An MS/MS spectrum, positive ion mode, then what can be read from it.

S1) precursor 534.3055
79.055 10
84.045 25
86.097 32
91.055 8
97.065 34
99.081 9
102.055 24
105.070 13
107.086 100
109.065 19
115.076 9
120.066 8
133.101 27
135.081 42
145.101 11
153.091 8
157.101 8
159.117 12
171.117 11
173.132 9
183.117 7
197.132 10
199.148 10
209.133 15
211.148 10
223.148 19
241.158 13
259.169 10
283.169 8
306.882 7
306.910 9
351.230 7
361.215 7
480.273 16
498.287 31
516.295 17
Ion formula probably C29H44NO8+. Estimated probability 0.81. RT = 5.8 min.
Assigned peaks: 79.055: C6H7+; 84.045: C4H6NO+; 86.097: C5H12N+; 91.055: C7H7+; 97.065: C6H9O+; 99.081: C6H11O+; 102.055: C4H8NO2+; 105.070: C8H9+; 107.086: C8H11+; 109.065: C7H9O+; 115.076: C6H11O2+; 120.066: C4H10NO3+; 133.101: C10H13+; 135.081: C9H11O+; 145.101: C11H13+; 153.091: C9H13O2+; 157.101: C12H13+; 159.117: C12H15+; 171.117: C13H15+; 173.132: C13H17+; 183.117: C14H15+; 197.132: C15H17+; 199.148: C15H19+; 209.133: C16H17+; 211.148: C16H19+; 223.148: C17H19+; 241.158: C17H21O+; 259.169: C17H23O2+; 283.169: C19H23O2+; 480.273: C29H38NO5+ loss of 3 H2O; 516.295: C29H42NO7+ loss of H2O

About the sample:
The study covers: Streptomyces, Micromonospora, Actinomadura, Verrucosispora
Acquired on: Q Exactive
Material: bacterial culture crude extract
Extract: ethyl acetate
Method: Q Exactive, C18, positive mode
Time: 7 days
Medium: medium A1
Strain: PTE-040
Project: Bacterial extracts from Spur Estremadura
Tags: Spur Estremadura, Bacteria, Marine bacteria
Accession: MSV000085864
